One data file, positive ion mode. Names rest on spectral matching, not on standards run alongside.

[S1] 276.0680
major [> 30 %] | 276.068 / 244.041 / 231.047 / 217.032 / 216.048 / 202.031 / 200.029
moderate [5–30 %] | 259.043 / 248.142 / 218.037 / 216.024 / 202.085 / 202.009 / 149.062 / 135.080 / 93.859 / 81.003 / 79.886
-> Composition C14H14NO3S+; not identified further. Eluted at 4.2 min.
Annotated peaks: 135.080: C9H11O+; 200.029: C12H8OS+•; 202.031: C11H8NOS+; 202.085: C12H12NO2+; 216.024: C12H8O2S+•; 216.048: C12H10NOS+; 217.032: C12H9O2S+; 231.047: C13H11O2S+; 259.043: C14H11O3S+; 276.068: precursor

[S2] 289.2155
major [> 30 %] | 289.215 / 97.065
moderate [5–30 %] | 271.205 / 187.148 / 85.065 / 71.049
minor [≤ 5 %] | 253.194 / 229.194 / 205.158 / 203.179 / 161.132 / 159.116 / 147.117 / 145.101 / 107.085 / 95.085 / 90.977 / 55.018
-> Composition C19H29O2+; not identified further. Eluted at 4.1 min.
Annotated peaks: 55.018: C3H3O+; 71.049: C4H7O+; 85.065: C5H9O+; 95.085: C7H11+; 97.065: C6H9O+; 107.085: C8H11+; 145.101: C11H13+; 147.117: C11H15+; 159.116: C12H15+; 161.132: C12H17+; 187.148: C14H19+; 203.179: C15H23+; 205.158: C14H21O+; 229.194: C17H25+; 253.194: C19H25+; 271.205: C19H27O+; 289.215: precursor

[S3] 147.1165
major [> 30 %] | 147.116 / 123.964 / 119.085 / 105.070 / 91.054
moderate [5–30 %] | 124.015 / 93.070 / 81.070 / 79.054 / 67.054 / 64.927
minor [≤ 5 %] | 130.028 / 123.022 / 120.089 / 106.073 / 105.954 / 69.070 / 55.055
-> Composition C11H15+; not identified further. Eluted at 4.1 min.
Annotated peaks: 67.054: C5H7+; 69.070: C5H9+; 79.054: C6H7+; 81.070: C6H9+; 91.054: C7H7+; 93.070: C7H9+; 105.070: C8H9+; 119.085: C9H11+; 147.116: precursor

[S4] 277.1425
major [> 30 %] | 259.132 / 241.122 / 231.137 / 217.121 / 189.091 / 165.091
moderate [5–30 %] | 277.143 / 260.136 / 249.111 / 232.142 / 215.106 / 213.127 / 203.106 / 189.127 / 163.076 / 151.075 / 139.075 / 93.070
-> Ion C16H21O4+, likely [M+H]+ of C16H20O4; structure open. Eluted at 4.2 min.
Chance of each structure: 0.21 CC1=C(C)C(=O)C(CCC2(C)CCC(=O)O2)=C(C)C1=O as [M+H]+; 0.16 CC(=CCC1=C(C)C(=O)C(C)=C(C)C1=O)CCC(=O)O as [M+H]+; 0.07 Tocopheronic acid, CC1=C(C)C(=O)C(CCC(C)(O)CCC(=O)O)=C(C)C1=O as [M+H-H2O]+; 0.56 not listed
Annotated peaks: 93.070: C7H9+; 139.075: C8H11O2+; 151.075: C9H11O2+; 163.076: C10H11O2+; 165.091: C10H13O2+; 189.091: C12H13O2+; 189.127: C13H17O+; 203.106: C13H15O2+; 213.127: C15H17O+; 215.106: C14H15O2+; 217.121: C14H17O2+; 231.137: C15H19O2+; 241.122: C16H17O2+; 249.111: C14H17O4+; 259.132: C16H19O3+; 277.143: precursor

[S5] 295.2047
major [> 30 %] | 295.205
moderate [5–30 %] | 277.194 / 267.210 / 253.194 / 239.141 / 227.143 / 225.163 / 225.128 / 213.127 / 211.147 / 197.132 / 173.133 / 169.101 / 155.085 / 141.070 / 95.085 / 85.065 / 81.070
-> Composition C21H27O+; not identified further. Eluted at 4.1 min.
Annotated peaks: 81.070: C6H9+; 85.065: C5H9O+; 95.085: C7H11+; 141.070: C11H9+; 155.085: C12H11+; 169.101: C13H13+; 173.133: C13H17+; 197.132: C15H17+; 211.147: C16H19+; 213.127: C15H17O+; 225.128: C16H17O+; 225.163: C17H21+; 227.143: C16H19O+; 253.194: C19H25+; 267.210: C20H27+; 277.194: C21H25+; 295.205: precursor

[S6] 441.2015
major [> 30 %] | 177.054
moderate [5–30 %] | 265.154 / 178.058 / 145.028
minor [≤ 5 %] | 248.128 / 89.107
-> Diferuloyl putrescine, C24H28N2O6, [M+H]+, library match (level 2). SMILES COc1cc(C=CC(=O)NCCCCNC(=O)C=Cc2ccc(O)c(OC)c2)ccc1O. (Benzenoids > Phenols). Eluted at 3.8 min.
Annotated peaks: 145.028: C9H5O2+; 177.054: C10H9O3+ feruloyl acylium; 248.128: C14H18NO3+; 265.154: C14H21N2O3+

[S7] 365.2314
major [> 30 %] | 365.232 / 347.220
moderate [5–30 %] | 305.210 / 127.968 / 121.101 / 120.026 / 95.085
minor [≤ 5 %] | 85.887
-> Composition C21H33O5+; not identified further. Eluted at 4.1 min.
Chance of each structure for C21H32O5 [M+H]+: 0.17 CC12CCC(O)CC1C(=O)OCC1C2CCC2(C)C1CCC21OCCO1; 0.03 COCCC1OC(=O)CC2C=CC3CC(O)CCC3OC2C(C)=CC1C; 0.03 CC(C)=CCC1C(=O)C(C(=O)CC(C)C)=C(O)C1(O)C(=O)CCC(C)C; 0.77 not listed
Annotated peaks: 95.085: C7H11+; 121.101: C9H13+; 305.210: C19H29O3+; 347.220: C21H31O4+; 365.232: precursor

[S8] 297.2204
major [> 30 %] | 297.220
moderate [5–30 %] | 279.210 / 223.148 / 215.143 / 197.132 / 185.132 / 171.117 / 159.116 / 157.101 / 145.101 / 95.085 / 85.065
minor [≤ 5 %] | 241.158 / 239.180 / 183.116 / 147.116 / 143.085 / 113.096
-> Composition C21H29O+; not identified further. Likely class: Steroids and steroid derivatives. Possibly formed in the source. Eluted at 4.0 min.
Annotated peaks: 85.065: C5H9O+; 95.085: C7H11+; 113.096: C7H13O+; 143.085: C11H11+; 145.101: C11H13+; 147.116: C11H15+; 157.101: C12H13+; 159.116: C12H15+; 171.117: C13H15+; 183.116: C14H15+; 185.132: C14H17+; 197.132: C15H17+; 215.143: C15H19O+; 223.148: C17H19+; 239.180: C18H23+; 241.158: C17H21O+; 279.210: C21H27+; 297.220: precursor

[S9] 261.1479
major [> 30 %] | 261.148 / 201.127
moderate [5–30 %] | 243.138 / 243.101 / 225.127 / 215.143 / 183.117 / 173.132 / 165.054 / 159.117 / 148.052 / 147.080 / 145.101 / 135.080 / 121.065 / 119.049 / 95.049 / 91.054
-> Composition C16H21O3+; not identified further. Eluted at 4.2 min.
Annotated peaks: 91.054: C7H7+; 95.049: C6H7O+; 119.049: C8H7O+; 121.065: C8H9O+; 135.080: C9H11O+; 145.101: C11H13+; 147.080: C10H11O+; 148.052: C9H8O2+•; 159.117: C12H15+; 165.054: C9H9O3+; 173.132: C13H17+; 183.117: C14H15+; 201.127: C14H17O+; 215.143: C15H19O+; 225.127: C16H17O+; 243.138: C16H19O2+; 261.148: precursor

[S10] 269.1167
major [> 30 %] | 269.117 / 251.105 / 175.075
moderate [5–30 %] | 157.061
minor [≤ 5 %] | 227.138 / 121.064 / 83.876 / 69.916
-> Composition C17H17O3+; not identified further. Eluted at 4.1 min.
Annotated peaks: 121.064: C8H9O+; 175.075: C11H11O2+; 251.105: C17H15O2+; 269.117: precursor

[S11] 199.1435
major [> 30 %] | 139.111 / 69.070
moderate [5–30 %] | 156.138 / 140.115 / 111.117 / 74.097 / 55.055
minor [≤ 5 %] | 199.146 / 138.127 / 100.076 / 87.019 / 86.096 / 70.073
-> Ion C10H19N2O2+, likely [M+H]+ of C10H18N2O2; structure open. Eluted at 4.2 min.
Chance of each structure for C10H18N2O2 [M+H]+: 0.09 N-carbamoyl-2-ethylideneheptanamide, CC=C(CCCCC)C(=O)NC(N)=O; 0.09 2-amino-5-hexyl-5-methyl-1,3-oxazol-4-one, CCCCCCC1(C)OC(N)=NC1=O; 0.82 not listed
Annotated peaks: 55.055: C4H7+; 69.070: C5H9+; 74.097: C4H12N+; 86.096: C5H12N+; 87.019: C2H3N2O2+; 111.117: C8H15+; 138.127: C9H16N+; 139.111: C9H15O+; 156.138: C9H18NO+

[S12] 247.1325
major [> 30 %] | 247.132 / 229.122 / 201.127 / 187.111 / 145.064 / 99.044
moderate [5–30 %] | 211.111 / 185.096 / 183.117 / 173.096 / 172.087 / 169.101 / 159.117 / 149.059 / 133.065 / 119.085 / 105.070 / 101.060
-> Composition C15H19O3+; not identified further. Eluted at 4.0 min.
Annotated peaks: 99.044: C5H7O2+; 101.060: C5H9O2+; 105.070: C8H9+; 119.085: C9H11+; 133.065: C9H9O+; 145.064: C10H9O+; 149.059: C9H9O2+; 159.117: C12H15+; 169.101: C13H13+; 172.087: C12H12O+•; 173.096: C12H13O+; 183.117: C14H15+; 185.096: C13H13O+; 187.111: C13H15O+; 201.127: C14H17O+; 211.111: C15H15O+; 229.122: C15H17O2+; 247.132: precursor

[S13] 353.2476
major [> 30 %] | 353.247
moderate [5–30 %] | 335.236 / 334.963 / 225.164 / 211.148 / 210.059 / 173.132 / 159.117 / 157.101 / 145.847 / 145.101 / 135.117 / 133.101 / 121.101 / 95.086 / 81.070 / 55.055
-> Composition C24H33O2+; not identified further. Likely class: Steroids and steroid derivatives. Eluted at 3.9 min.
Annotated peaks: 55.055: C4H7+; 81.070: C6H9+; 95.086: C7H11+; 121.101: C9H13+; 133.101: C10H13+; 135.117: C10H15+; 145.101: C11H13+; 157.101: C12H13+; 159.117: C12H15+; 173.132: C13H17+; 211.148: C16H19+; 225.164: C17H21+; 335.236: C24H31O+; 353.247: precursor

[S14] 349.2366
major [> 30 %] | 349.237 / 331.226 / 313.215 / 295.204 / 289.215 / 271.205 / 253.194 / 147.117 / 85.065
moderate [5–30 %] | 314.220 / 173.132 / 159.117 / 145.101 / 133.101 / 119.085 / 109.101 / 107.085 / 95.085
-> Ion C21H33O4+, likely [M+H]+ of C21H32O4; structure open. Likely class: Steroids and steroid derivatives. Eluted at 4.1 min.
Chance of each structure for C21H32O4 [M+H]+: 0.35 CC(=O)C1(O)CCC2C3CCC4CC(O)CCC4(C)C3C(=O)CC21C; 0.09 CC(=O)C1CCC2C3CCC4CC(O)C(O)CC4(C)C3C(=O)CC12C; 0.08 Alfadolone, CC12CC(=O)C3C(CCC4CC(O)CCC43C)C1CCC2C(=O)CO; 0.04 CC(=O)C1CCC2C3CCC4CC(=O)C(O)(O)CC4(C)C3CCC12C; 0.03 CC(=O)C1CCC2C3CCC4CC5(O)CCC4(C)C3(O5)C(O)CC12C; 0.41 not listed
Annotated peaks: 85.065: C5H9O+; 95.085: C7H11+; 107.085: C8H11+; 109.101: C8H13+; 119.085: C9H11+; 133.101: C10H13+; 145.101: C11H13+; 147.117: C11H15+; 159.117: C12H15+; 173.132: C13H17+; 253.194: C19H25+; 271.205: C19H27O+; 289.215: C19H29O2+; 295.204: C21H27O+; 313.215: C21H29O2+; 331.226: C21H31O3+; 349.237: precursor

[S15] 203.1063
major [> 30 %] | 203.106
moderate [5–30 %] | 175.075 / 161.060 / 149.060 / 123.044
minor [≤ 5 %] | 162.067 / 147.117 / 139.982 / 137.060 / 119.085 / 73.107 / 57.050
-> Composition C13H15O2+; not identified further. Eluted at 3.7 min.
Annotated peaks: 119.085: C9H11+; 123.044: C7H7O2+; 137.060: C8H9O2+; 147.117: C11H15+; 149.060: C9H9O2+; 161.060: C10H9O2+; 175.075: C11H11O2+; 203.106: precursor

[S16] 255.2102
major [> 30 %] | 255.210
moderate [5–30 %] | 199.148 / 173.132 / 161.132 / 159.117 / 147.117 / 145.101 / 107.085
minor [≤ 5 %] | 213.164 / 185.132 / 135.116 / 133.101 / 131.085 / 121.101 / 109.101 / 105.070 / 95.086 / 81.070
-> Composition C19H27+; not identified further. Eluted at 4.0 min.
Annotated peaks: 81.070: C6H9+; 95.086: C7H11+; 105.070: C8H9+; 107.085: C8H11+; 109.101: C8H13+; 121.101: C9H13+; 131.085: C10H11+; 133.101: C10H13+; 135.116: C10H15+; 145.101: C11H13+; 147.117: C11H15+; 159.117: C12H15+; 161.132: C12H17+; 173.132: C13H17+; 185.132: C14H17+; 199.148: C15H19+; 213.164: C16H21+; 255.210: precursor

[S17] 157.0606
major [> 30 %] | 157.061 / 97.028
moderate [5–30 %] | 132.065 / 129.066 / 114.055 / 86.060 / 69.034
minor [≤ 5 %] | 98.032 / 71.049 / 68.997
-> Composition C6H9N2O3+; not identified further. Likely class: Diazines. Possibly formed in the source. Eluted at 4.0 min.
Annotated peaks: 68.997: C3HO2+; 69.034: C4H5O+; 86.060: C4H8NO+; 97.028: C5H5O2+; 114.055: C5H8NO2+; 129.066: C5H9N2O2+; 157.061: precursor

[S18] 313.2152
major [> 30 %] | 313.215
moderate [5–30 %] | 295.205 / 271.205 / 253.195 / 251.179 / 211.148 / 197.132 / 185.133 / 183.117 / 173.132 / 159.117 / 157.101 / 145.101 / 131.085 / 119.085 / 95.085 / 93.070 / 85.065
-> Composition C21H29O2+; not identified further. Eluted at 4.1 min.
Annotated peaks: 85.065: C5H9O+; 93.070: C7H9+; 95.085: C7H11+; 119.085: C9H11+; 131.085: C10H11+; 145.101: C11H13+; 157.101: C12H13+; 159.117: C12H15+; 173.132: C13H17+; 183.117: C14H15+; 185.133: C14H17+; 197.132: C15H17+; 211.148: C16H19+; 251.179: C19H23+; 253.195: C19H25+; 271.205: C19H27O+; 295.205: C21H27O+; 313.215: precursor

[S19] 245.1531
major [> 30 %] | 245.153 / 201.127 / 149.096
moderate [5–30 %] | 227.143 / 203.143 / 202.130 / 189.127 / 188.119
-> Composition C16H21O2+; not identified further. Likely class: Benzopyrans. Eluted at 4.0 min.
Annotated peaks: 149.096: C10H13O+; 189.127: C13H17O+; 201.127: C14H17O+; 203.143: C14H19O+; 227.143: C16H19O+; 245.153: precursor

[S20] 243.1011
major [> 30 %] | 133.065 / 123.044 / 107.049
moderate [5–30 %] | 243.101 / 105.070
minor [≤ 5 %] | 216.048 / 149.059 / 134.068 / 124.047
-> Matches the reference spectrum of Equol. Formula C15H14O3, ion [M+H]+, structure c1cc(C2COc3cc(O)ccc3C2)ccc1O. Belongs to Phenylpropanoids and polyketides > Isoflavonoids. Eluted at 4.2 min.
Annotated peaks: 105.070: C8H9+; 107.049: C7H7O+ hydroxybenzyl; 123.044: C7H7O2+; 133.065: C9H9O+; 149.059: C9H9O2+; 243.101: precursor

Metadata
Organism: Rattus
Mass spectrometer: Q Exactive
Preparation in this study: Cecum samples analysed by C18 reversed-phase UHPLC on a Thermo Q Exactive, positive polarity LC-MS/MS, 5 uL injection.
Material: cecum
Method: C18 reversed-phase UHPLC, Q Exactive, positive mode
Title: SEED - Rat Cecum
